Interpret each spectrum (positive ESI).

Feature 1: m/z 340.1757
**>70%** 305.138 [C17H21O5+ (loss of H2O + NH3)], 323.149 [C17H23O6+ (loss of NH3)]
**30-70%** 259.133 [C16H19O3+ (loss of CH7NO3)], 277.144 [C16H21O4+ (loss of CH5NO2)], 287.128 [C17H19O4+ (loss of 2 H2O + NH3)], 305.174
**10-30%** 117.055 [C5H9O3+], 131.070 [C6H11O3+], 171.117 [C13H15+], 199.112 [C14H15O+], 203.107 [C13H15O2+], 213.128 [C15H17O+], 217.123 [C14H17O2+], 231.138 [C15H19O2+], 241.123 [C16H17O2+ (loss of CH9NO4)], 245.117 [C15H17O3+ (loss of C2H9NO3)], 259.169, 263.128 [C15H19O4+ (loss of C2H7NO2)], 287.164, 323.113, 323.185, 340.176 [C17H26NO6+ (precursor)]
Identity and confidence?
C17H26NO6+; most likely C17H22O6 as [M+NH4]+. No structure assigned. It comes off at 356 s.

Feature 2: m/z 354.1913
**>70%** 141.091 [C8H13O2+]
**30-70%** 319.155 [C18H23O5+ (loss of H2O + NH3)], 337.165 [C18H25O6+ (loss of NH3)]
**10-30%** 117.055 [C5H9O3+], 231.138 [C15H19O2+], 245.154 [C16H21O2+], 259.133 [C16H19O3+ (loss of C2H9NO3)], 273.149 [C17H21O3+ (loss of CH7NO3)], 291.159 [C17H23O4+ (loss of CH5NO2)], 301.144 [C18H21O4+ (loss of 2 H2O + NH3)], 319.118, 337.128, 354.192 [C18H28NO6+ (precursor)]
**<10%** 185.132 [C14H17+], 217.122 [C14H17O2+], 227.143 [C16H19O+], 245.118 [C15H17O3+], 255.138 [C17H19O2+ (loss of CH9NO4)], 277.144 [C16H21O4+ (loss of C2H7NO2)], 291.123 [C16H19O5+ (loss of C2H9NO)], 301.180, 319.190
What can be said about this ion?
C18H28NO6+; most likely C18H24O6 as [M+NH4]+. No structure assigned. It comes off at 364 s.
Structure candidates for C18H24O6 [M+NH4]+, most likely first: CC(O)C1OC(=O)CC2C3(C)CCCC4(C)C(=O)OC(C43)C3OC132 (in silico) 7%; CC1C2OC(=O)C3C(=O)C(C)(O)OC2C2CCCCC2C1(C)C3=O 6%; none of these 87%

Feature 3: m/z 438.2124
**>70%** 403.175 [C22H27O7+ (loss of H2O + NH3)]
**30-70%** 339.159 [C21H23O4+ (loss of CH9NO4)], 357.170 [C21H25O5+ (loss of CH7NO3)], 375.181 [C21H27O6+ (loss of CH5NO2)], 385.165 [C22H25O6+ (loss of 2 H2O + NH3)], 421.192
**10-30%** 107.086 [C8H11+], 119.086 [C9H11+], 145.101 [C11H13+], 161.096 [C11H13O+], 293.154 [C20H21O2+], 297.149 [C19H21O3+], 311.164 [C20H23O3+], 325.144 [C20H21O4+], 329.176 [C20H25O4+], 343.154 [C20H23O5+ (loss of C2H9NO3)], 357.132, 361.165 [C20H25O6+ (loss of C2H7NO2)], 367.153 [C22H23O5+ (loss of H9NO3)], 375.143, 403.136, 421.145
What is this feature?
C22H32NO8+; most likely C22H28O8 as [M+NH4]+. No structure assigned. It comes off at 363 s.

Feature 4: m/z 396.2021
**>70%** 361.165 [C20H25O6+ (loss of H2O + NH3)], 379.175 [C20H27O7+ (loss of NH3)]
**30-70%** 315.159 [C19H23O4+ (loss of CH7NO3)], 333.170 [C19H25O5+ (loss of CH5NO2)], 343.154 [C20H23O5+ (loss of 2 H2O + NH3)], 361.127
**10-30%** 241.123, 255.138 [C17H19O2+], 269.153 [C18H21O2+], 271.169 [C18H23O2+], 273.148 [C17H21O3+], 283.133 [C18H19O3+], 287.128 [C17H19O4+], 287.164 [C18H23O3+], 297.149 [C19H21O3+ (loss of CH9NO4)], 301.144 [C18H21O4+ (loss of C2H9NO3)], 315.123 [C18H19O5+ (loss of C2H11NO2)], 319.154 [C18H23O5+ (loss of C2H7NO2)], 325.143 [C20H21O4+ (loss of H9NO3)], 333.133 [C18H21O6+ (loss of C2H9NO)], 379.137, 396.202 [C20H30NO7+ (precursor)]
Annotation?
C20H30NO7+; most likely C20H26O7 as [M+NH4]+. No structure assigned. It comes off at 368 s.

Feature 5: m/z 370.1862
**>70%** 335.149 [C18H23O6+ (loss of H2O + NH3)], 353.160 [C18H25O7+ (loss of NH3)]
**30-70%** 289.144 [C17H21O4+ (loss of CH7NO3)], 307.154 [C17H23O5+ (loss of CH5NO2)], 317.138 [C18H21O5+ (loss of 2 H2O + NH3)], 335.185
**10-30%** 215.107, 229.123 [C15H17O2+], 243.138 [C16H19O2+], 247.133 [C15H19O3+], 257.117 [C16H17O3+], 261.149 [C16H21O3+], 271.133 [C17H19O3+ (loss of CH9NO4)], 275.128 [C16H19O4+ (loss of C2H9NO3)], 289.179, 293.139 [C16H21O5+ (loss of C2H7NO2)], 299.128 [C18H19O4+ (loss of H9NO3)], 303.123 [C17H19O5+ (loss of CH9NO2)], 317.174, 321.133 [C17H21O6+ (loss of CH7NO)], 353.122, 353.196
What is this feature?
C18H28NO7+; most likely C18H24O7 as [M+NH4]+. No structure assigned. It comes off at 364 s.

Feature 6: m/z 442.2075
**>70%** 389.159 [C21H25O7+ (loss of 2 H2O + NH3)], 407.170 [C21H27O8+ (loss of H2O + NH3)]
**30-70%** 301.144 [C18H21O4+], 329.139 [C19H21O5+], 343.154 [C20H23O5+ (loss of CH9NO4)], 347.150 [C19H23O6+ (loss of C2H9NO3)], 361.165 [C20H25O6+ (loss of CH7NO3)], 365.160 [C19H25O7+ (loss of C2H7NO2)], 379.176 [C20H27O7+ (loss of CH5NO2)], 389.198, 425.184
**10-30%** 99.044 [C5H7O2+], 231.102 [C14H15O3+], 241.123 [C16H17O2+], 283.133 [C18H19O3+], 315.159 [C19H23O4+], 319.154 [C18H23O5+], 343.191, 371.148, 371.187, 375.144 [C20H23O7+ (loss of CH9NO2)], 393.155 [C20H25O8+ (loss of CH7NO)]
What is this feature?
C21H32NO9+; most likely C21H28O9 as [M+NH4]+. No structure assigned. It comes off at 362 s.

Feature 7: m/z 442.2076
**>70%** 141.091 [C8H13O2+]
**30-70%** 117.055 [C5H9O3+], 361.165 [C20H25O6+ (loss of CH7NO3)], 389.159 [C21H25O7+ (loss of 2 H2O + NH3)], 407.170 [C21H27O8+ (loss of H2O + NH3)], 425.183
**10-30%** 109.065 [C7H9O+], 283.133 [C18H19O3+], 297.149 [C19H21O3+], 301.144 [C18H21O4+], 315.159 [C19H23O4+], 329.139 [C19H21O5+], 343.154 [C20H23O5+ (loss of CH9NO4)], 343.191, 347.149 [C19H23O6+ (loss of C2H9NO3)], 365.160 [C19H25O7+ (loss of C2H7NO2)], 371.149 [C21H23O6+ (loss of H9NO3)], 371.186, 375.144 [C20H23O7+ (loss of CH9NO2)], 379.176 [C20H27O7+ (loss of CH5NO2)], 389.198, 393.157
Best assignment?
C21H32NO9+; most likely C21H28O9 as [M+NH4]+. No structure assigned. It comes off at 356 s.

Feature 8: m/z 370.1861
**>70%** 335.149 [C18H23O6+ (loss of H2O + NH3)]
**30-70%** 289.144 [C17H21O4+ (loss of CH7NO3)], 307.154 [C17H23O5+ (loss of CH5NO2)], 317.138 [C18H21O5+ (loss of 2 H2O + NH3)], 353.160 [C18H25O7+ (loss of NH3)]
**10-30%** 229.123 [C15H17O2+], 243.138 [C16H19O2+], 247.133 [C15H19O3+], 257.118 [C16H17O3+], 261.149 [C16H21O3+], 271.133 [C17H19O3+ (loss of CH9NO4)], 275.128 [C16H19O4+ (loss of C2H9NO3)], 293.139 [C16H21O5+ (loss of C2H7NO2)], 299.128 [C18H19O4+ (loss of H9NO3)], 303.123 [C17H19O5+ (loss of CH9NO2)], 307.118 [C16H19O6+ (loss of C2H9NO)], 317.175, 321.134 [C17H21O6+ (loss of CH7NO)], 335.112, 335.186, 353.197, 370.187 [C18H28NO7+ (precursor)]
Annotation?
C18H28NO7+; most likely C18H24O7 as [M+NH4]+. No structure assigned. It comes off at 358 s.

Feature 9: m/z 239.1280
**>70%** 179.107 [C11H15O2+ (loss of C2H4O2)], 221.118 [C13H17O3+ (loss of H2O)], 239.128 [C13H19O4+ (precursor)]
**30-70%** 85.029, 93.070 [C7H9+], 95.086 [C7H11+], 107.086 [C8H11+], 125.096, 133.101, 137.096 [C9H13O+], 161.096 [C11H13O+ (loss of C2H6O3)], 175.112 [C12H15O+ (loss of CH2O2 + H2O)], 193.122 [C12H17O2+ (loss of CH2O2)], 203.107 [C13H15O2+ (loss of 2 H2O)]
**10-30%** 97.065 [C6H9O+], 109.065 [C7H9O+], 119.086 [C9H11+], 121.065 [C8H9O+], 139.076 [C8H11O2+], 151.112 [C10H15O+ (loss of C3H4O3)], 163.075 [C10H11O2+ (loss of C3H8O2)], 207.102 [C12H15O3+ (loss of CH4O)]
Which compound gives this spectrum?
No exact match. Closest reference: artemisinin, CC1CCC2C(C)C(=O)OC3OC4(C)CCC1C32OO4 ([M+H-H2O]+ 265.1434), shifted by -26.0157 (-C2H2). Ion formula C13H19O4+. The formula is firmer than the structure. It comes off at 366 s.

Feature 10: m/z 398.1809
**>70%** 363.143 [C19H23O7+ (loss of H2O + NH3)], 363.181
**30-70%** 299.164, 303.123 [C17H19O5+ (loss of C2H9NO3)], 317.138 [C18H21O5+ (loss of CH7NO3)], 317.175, 335.149 [C18H23O6+ (loss of CH5NO2)], 345.133 [C19H21O6+ (loss of 2 H2O + NH3)], 345.170, 381.154 [C19H25O8+ (loss of NH3)], 381.192
**10-30%** 229.123 [C15H17O2+], 243.138 [C16H19O2+], 257.117 [C16H17O3+], 271.133 [C17H19O3+], 289.144 [C17H21O4+], 299.128 [C18H19O4+ (loss of CH9NO4)], 303.159 [C18H23O4+ (loss of CH5NO4)], 321.133 [C17H21O6+ (loss of C2H7NO2)], 327.159, 335.186, 349.128 [C18H21O7+ (loss of CH7NO)]
Identity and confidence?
C19H28NO8+; most likely C19H24O8 as [M+NH4]+. No structure assigned. It comes off at 361 s.

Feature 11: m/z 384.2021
**>70%** 303.159 [C18H23O4+ (loss of CH7NO3)], 321.170 [C18H25O5+ (loss of CH5NO2)], 331.154 [C19H23O5+ (loss of 2 H2O + NH3)], 349.165 [C19H25O6+ (loss of H2O + NH3)]
**30-70%** 155.107 [C9H15O2+], 203.107 [C13H15O2+], 285.149 [C18H21O3+ (loss of CH9NO4)], 349.128, 367.138, 367.176 [C19H27O7+ (loss of NH3)]
**10-30%** 175.112 [C12H15O+], 229.123, 229.158 [C16H21O+], 235.133 [C14H19O3+], 243.138 [C16H19O2+], 257.154 [C17H21O2+], 271.133 [C17H19O3+], 289.144 [C17H21O4+ (loss of C2H9NO3)], 303.123 [C17H19O5+ (loss of C2H11NO2)], 313.144 [C19H21O4+ (loss of H9NO3)], 321.133 [C17H21O6+ (loss of C2H9NO)], 335.149 [C18H23O6+ (loss of CH7NO)]
Which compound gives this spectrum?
C19H30NO7+; most likely C19H26O7 as [M+NH4]+. No structure assigned. It comes off at 359 s.

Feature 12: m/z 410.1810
**>70%** 375.143 [C20H23O7+ (loss of H2O + NH3)], 375.182, 393.154 [C20H25O8+ (loss of NH3)]
**30-70%** 311.165, 329.138 [C19H21O5+ (loss of CH7NO3)], 329.175, 347.149 [C19H23O6+ (loss of CH5NO2)], 357.133 [C20H21O6+ (loss of 2 H2O + NH3)], 357.170, 393.193
**10-30%** 255.138 [C17H19O2+], 269.118 [C17H17O3+], 269.154 [C18H21O2+], 283.133 [C18H19O3+], 283.169 [C19H23O2+], 297.149 [C19H21O3+], 301.144 [C18H21O4+], 311.128 [C19H19O4+ (loss of CH9NO4)], 315.123 [C18H19O5+ (loss of C2H9NO3)], 315.159 [C19H23O4+ (loss of CH5NO4)], 347.186, 410.181 [C20H28NO8+ (precursor)]
Which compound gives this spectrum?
C20H28NO8+; most likely C20H24O8 as [M+NH4]+. No structure assigned. It comes off at 367 s.

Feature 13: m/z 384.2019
**>70%** 117.091 [C6H13O2+], 349.166 [C19H25O6+ (loss of H2O + NH3)]
**30-70%** 175.133 [C9H19O3+], 303.160 [C18H23O4+ (loss of CH7NO3)], 321.171 [C18H25O5+ (loss of CH5NO2)], 331.155 [C19H23O5+ (loss of 2 H2O + NH3)], 349.128, 367.176 [C19H27O7+ (loss of NH3)]
**10-30%** 117.055 [C5H9O3+], 229.123, 243.138 [C16H19O2+], 257.154 [C17H21O2+], 271.133 [C17H19O3+], 275.129 [C16H19O4+], 285.149 [C18H21O3+ (loss of CH9NO4)], 289.144 [C17H21O4+ (loss of C2H9NO3)], 303.124 [C17H19O5+ (loss of C2H11NO2)], 313.144 [C19H21O4+ (loss of H9NO3)], 317.139 [C18H21O5+ (loss of CH9NO2)], 321.134 [C17H21O6+ (loss of C2H9NO)], 367.138, 367.269
Which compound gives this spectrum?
C19H30NO7+; most likely C19H26O7 as [M+NH4]+. No structure assigned. It comes off at 365 s.

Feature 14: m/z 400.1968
**>70%** 365.159 [C19H25O7+ (loss of H2O + NH3)]
**30-70%** 287.128 [C17H19O4+], 301.144 [C18H21O4+ (loss of CH9NO4)], 305.138 [C17H21O5+ (loss of C2H9NO3)], 319.154 [C18H23O5+ (loss of CH7NO3)], 337.165 [C18H25O6+ (loss of CH5NO2)], 347.149 [C19H23O6+ (loss of 2 H2O + NH3)], 347.186, 365.197, 383.170 [C19H27O8+ (loss of NH3)]
**10-30%** 165.091 [C10H13O2+], 181.122 [C11H17O2+], 231.138 [C15H19O2+], 259.133 [C16H19O3+], 273.149 [C17H21O3+], 277.144 [C16H21O4+], 301.180, 319.190, 329.138 [C19H21O5+ (loss of H9NO3)], 329.175, 333.133 [C18H21O6+ (loss of CH9NO2)], 351.144 [C18H23O7+ (loss of CH7NO)]
Which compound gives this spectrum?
C19H30NO8+; most likely C19H26O8 as [M+NH4]+. No structure assigned. It comes off at 367 s.

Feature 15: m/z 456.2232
**>70%** 234.857, 403.177, 421.186 [C22H29O8+ (loss of H2O + NH3)]
**30-70%** 109.065 [C7H9O+], 153.941, 232.859, 315.159 [C19H23O4+], 343.154 [C20H23O5+], 357.170 [C21H25O5+ (loss of CH9NO4)], 361.165 [C20H25O6+ (loss of C2H9NO3)], 375.143, 375.181 [C21H27O6+ (loss of CH7NO3)], 385.163, 389.162, 393.146, 393.199, 421.145, 439.156, 439.209
**10-30%** 329.138 [C19H21O5+], 329.175 [C20H25O4+], 379.179
What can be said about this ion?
Composition C22H34NO9+; not identified further. It comes off at 361 s.

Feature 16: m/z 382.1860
**>70%** 347.149 [C19H23O6+ (loss of H2O + NH3)], 365.160 [C19H25O7+ (loss of NH3)]
**30-70%** 301.144 [C18H21O4+ (loss of CH7NO3)], 319.154 [C18H23O5+ (loss of CH5NO2)], 329.138 [C19H21O5+ (loss of 2 H2O + NH3)], 329.175, 347.186
**10-30%** 99.044 [C5H7O2+], 241.123 [C16H17O2+], 255.138 [C17H19O2+], 257.154 [C17H21O2+], 259.133 [C16H19O3+], 273.149 [C17H21O3+], 283.133 [C18H19O3+ (loss of CH9NO4)], 283.169, 287.128 [C17H19O4+ (loss of C2H9NO3)], 301.180, 305.139 [C17H21O5+ (loss of C2H7NO2)], 333.134 [C18H21O6+ (loss of CH7NO)], 365.122, 365.198, 382.187 [C19H28NO7+ (precursor)]
What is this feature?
C19H28NO7+; most likely C19H24O7 as [M+NH4]+. No structure assigned. It comes off at 359 s.

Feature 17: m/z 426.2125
**>70%** 391.175 [C21H27O7+ (loss of H2O + NH3)]
**30-70%** 89.060 [C4H9O2+], 99.044 [C5H7O2+], 327.159 [C20H23O4+ (loss of CH9NO4)], 331.154 [C19H23O5+ (loss of C2H9NO3)], 345.170 [C20H25O5+ (loss of CH7NO3)], 363.181 [C20H27O6+ (loss of CH5NO2)], 373.165 [C21H25O6+ (loss of 2 H2O + NH3)], 391.137, 409.186 [C21H29O8+ (loss of NH3)]
**10-30%** 81.070 [C6H9+], 99.080 [C6H11O+], 133.086, 285.149 [C18H21O3+], 299.164 [C19H23O3+], 313.144 [C19H21O4+], 317.175 [C19H25O4+], 345.133 [C19H21O6+ (loss of C2H11NO2)], 355.154 [C21H23O5+ (loss of H9NO3)], 359.149 [C20H23O6+ (loss of CH9NO2)], 363.143 [C19H23O7+ (loss of C2H9NO)], 409.147
Identity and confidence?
C21H32NO8+; most likely C21H28O8 as [M+NH4]+. No structure assigned. It comes off at 363 s.

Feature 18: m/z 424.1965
**>70%** 389.160 [C21H25O7+ (loss of H2O + NH3)], 407.170 [C21H27O8+ (loss of NH3)]
**30-70%** 325.143 [C20H21O4+ (loss of CH9NO4)], 343.154 [C20H23O5+ (loss of CH7NO3)], 361.165 [C20H25O6+ (loss of CH5NO2)], 371.149 [C21H23O6+ (loss of 2 H2O + NH3)], 389.198
**10-30%** 241.122 [C16H17O2+], 255.138 [C17H19O2+], 269.154 [C18H21O2+], 283.133 [C18H19O3+], 297.149 [C19H21O3+], 299.164 [C19H23O3+], 301.144 [C18H21O4+], 311.128 [C19H19O4+], 315.159 [C19H23O4+], 325.180, 329.139 [C19H21O5+ (loss of C2H9NO3)], 343.191, 347.149 [C19H23O6+ (loss of C2H7NO2)], 371.187, 375.144 [C20H23O7+ (loss of CH7NO)]
What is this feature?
C21H30NO8+; most likely C21H26O8 as [M+NH4]+. No structure assigned. It comes off at 357 s.

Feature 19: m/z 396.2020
**>70%** 361.165 [C20H25O6+ (loss of H2O + NH3)], 379.176 [C20H27O7+ (loss of NH3)]
**30-70%** 315.159 [C19H23O4+ (loss of CH7NO3)], 333.170 [C19H25O5+ (loss of CH5NO2)], 343.154 [C20H23O5+ (loss of 2 H2O + NH3)], 361.127
**10-30%** 171.117 [C13H15+], 241.123, 255.138 [C17H19O2+], 269.154 [C18H21O2+], 273.149 [C17H21O3+], 283.133 [C18H19O3+], 287.128 [C17H19O4+], 287.164 [C18H23O3+], 297.149 [C19H21O3+ (loss of CH9NO4)], 301.144 [C18H21O4+ (loss of C2H9NO3)], 315.122 [C18H19O5+ (loss of C2H11NO2)], 319.154 [C18H23O5+ (loss of C2H7NO2)], 325.143 [C20H21O4+ (loss of H9NO3)], 333.133 [C18H21O6+ (loss of C2H9NO)], 379.137, 396.205 [C20H30NO7+ (precursor)]
What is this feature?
C20H30NO7+; most likely C20H26O7 as [M+NH4]+. No structure assigned. It comes off at 361 s.

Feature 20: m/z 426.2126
**>70%** 373.165 [C21H25O6+ (loss of 2 H2O + NH3)], 391.176 [C21H27O7+ (loss of H2O + NH3)]
**30-70%** 313.144 [C19H21O4+], 327.159 [C20H23O4+ (loss of CH9NO4)], 331.154 [C19H23O5+ (loss of C2H9NO3)], 345.170 [C20H25O5+ (loss of CH7NO3)], 363.143 [C19H23O7+ (loss of C2H9NO)], 363.181 [C20H27O6+ (loss of CH5NO2)], 391.137, 409.147, 409.186 [C21H29O8+ (loss of NH3)]
**10-30%** 99.044 [C5H7O2+], 215.107 [C14H15O2+], 285.149 [C18H21O3+], 299.164 [C19H23O3+], 317.138 [C18H21O5+], 317.175 [C19H25O4+], 345.133 [C19H21O6+ (loss of C2H11NO2)], 355.154 [C21H23O5+ (loss of H9NO3)], 359.149 [C20H23O6+ (loss of CH9NO2)], 373.203, 377.163
Annotation?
C21H32NO8+; most likely C21H28O8 as [M+NH4]+. No structure assigned. It comes off at 357 s.

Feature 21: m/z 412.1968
**>70%** 377.160 [C20H25O7+ (loss of H2O + NH3)]
**30-70%** 313.144 [C19H21O4+ (loss of CH9NO4)], 331.154 [C19H23O5+ (loss of CH7NO3)], 349.165 [C19H25O6+ (loss of CH5NO2)], 359.149 [C20H23O6+ (loss of 2 H2O + NH3)], 395.170 [C20H27O8+ (loss of NH3)]
**10-30%** 229.123 [C15H17O2+], 243.138 [C16H19O2+], 257.154 [C17H21O2+], 271.133 [C17H19O3+], 285.149 [C18H21O3+], 289.144 [C17H21O4+], 299.128 [C18H19O4+], 303.159 [C18H23O4+], 313.180, 317.139 [C18H21O5+ (loss of C2H9NO3)], 335.149 [C18H23O6+ (loss of C2H7NO2)], 341.138 [C20H21O5+ (loss of H9NO3)], 345.133 [C19H21O6+ (loss of CH9NO2)], 359.187, 363.144 [C19H23O7+ (loss of CH7NO)], 377.198
Which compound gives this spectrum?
C20H30NO8+; most likely C20H26O8 as [M+NH4]+. No structure assigned. It comes off at 362 s.

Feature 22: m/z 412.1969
**>70%** 377.159 [C20H25O7+ (loss of H2O + NH3)]
**30-70%** 313.144 [C19H21O4+ (loss of CH9NO4)], 331.155 [C19H23O5+ (loss of CH7NO3)], 349.166 [C19H25O6+ (loss of CH5NO2)], 359.150 [C20H23O6+ (loss of 2 H2O + NH3)], 395.170 [C20H27O8+ (loss of NH3)]
**10-30%** 229.123 [C15H17O2+], 243.138 [C16H19O2+], 271.134 [C17H19O3+], 285.149 [C18H21O3+], 289.144 [C17H21O4+], 299.129 [C18H19O4+], 303.160 [C18H23O4+], 313.181, 317.140 [C18H21O5+ (loss of C2H9NO3)], 331.191, 335.150 [C18H23O6+ (loss of C2H7NO2)], 341.139 [C20H21O5+ (loss of H9NO3)], 345.134 [C19H21O6+ (loss of CH9NO2)], 359.187, 363.145 [C19H23O7+ (loss of CH7NO)], 377.198
Which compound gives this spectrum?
C20H30NO8+; most likely C20H26O8 as [M+NH4]+. No structure assigned. It comes off at 368 s.

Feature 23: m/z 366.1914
**>70%** 331.154 [C19H23O5+ (loss of H2O + NH3)], 349.165 [C19H25O6+ (loss of NH3)]
**30-70%** 285.149 [C18H21O3+ (loss of CH7NO3)], 303.159 [C18H23O4+ (loss of CH5NO2)], 313.143 [C19H21O4+ (loss of 2 H2O + NH3)]
**10-30%** 176.143 [C12H18N+], 243.139 [C16H19O2+], 257.154 [C17H21O2+], 267.138 [C18H19O2+ (loss of CH9NO4)], 271.133 [C17H19O3+ (loss of C2H9NO3)], 289.144 [C17H21O4+ (loss of C2H7NO2)], 331.118, 331.191, 343.112, 349.128, 366.192 [C19H28NO6+ (precursor)]
**<10%** 157.101 [C12H13+], 171.117 [C13H15+], 225.128 [C16H17O+], 239.143 [C17H19O+], 303.123 [C17H19O5+ (loss of C2H9NO)], 313.180
Annotation?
Composition C19H28NO6+; not identified further. It comes off at 367 s.

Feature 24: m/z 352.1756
**>70%** 335.149 [C18H23O6+ (loss of NH3)]
**30-70%** 271.133 [C17H19O3+ (loss of CH7NO3)], 289.144 [C17H21O4+ (loss of CH5NO2)], 317.139 [C18H21O5+ (loss of H2O + NH3)], 317.175, 352.177 [C18H26NO6+ (precursor)]
**10-30%** 171.117 [C13H15+], 229.123 [C15H17O2+], 243.138 [C16H19O2+], 245.154 [C16H21O2+], 253.122 [C17H17O2+ (loss of CH9NO4)], 257.117 [C16H17O3+ (loss of C2H9NO3)], 271.169, 275.128 [C16H19O4+ (loss of C2H7NO2)], 299.128 [C18H19O4+ (loss of 2 H2O + NH3)], 299.164, 334.168, 335.186
**<10%** 215.107 [C14H15O2+], 227.143 [C16H19O+], 261.148 [C16H21O3+ (loss of C2H5NO3)], 273.149 [C17H21O3+ (loss of CH5NO3)]
What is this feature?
Composition C18H26NO6+; not identified further. It comes off at 360 s.

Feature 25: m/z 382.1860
**>70%** 347.149 [C19H23O6+ (loss of H2O + NH3)], 365.160 [C19H25O7+ (loss of NH3)]
**30-70%** 301.144 [C18H21O4+ (loss of CH7NO3)], 319.154 [C18H23O5+ (loss of CH5NO2)], 329.138 [C19H21O5+ (loss of 2 H2O + NH3)], 329.175, 347.186
**10-30%** 171.117 [C13H15+], 215.128 [C11H19O4+], 241.122 [C16H17O2+], 255.138 [C17H19O2+], 257.154 [C17H21O2+], 259.133 [C16H19O3+], 273.149 [C17H21O3+], 283.133 [C18H19O3+ (loss of CH9NO4)], 283.169, 287.128 [C17H19O4+ (loss of C2H9NO3)], 301.180, 305.139 [C17H21O5+ (loss of C2H7NO2)], 333.133 [C18H21O6+ (loss of CH7NO)], 365.197, 382.187 [C19H28NO7+ (precursor)]
What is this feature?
Composition C19H28NO7+; not identified further. It comes off at 365 s.

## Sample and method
Source given for the study: Ocean Environmental Samples
MS platform: Q Exactive
Study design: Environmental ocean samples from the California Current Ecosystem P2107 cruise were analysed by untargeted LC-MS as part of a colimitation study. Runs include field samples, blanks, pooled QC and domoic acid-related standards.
Method: Q Exactive
Study: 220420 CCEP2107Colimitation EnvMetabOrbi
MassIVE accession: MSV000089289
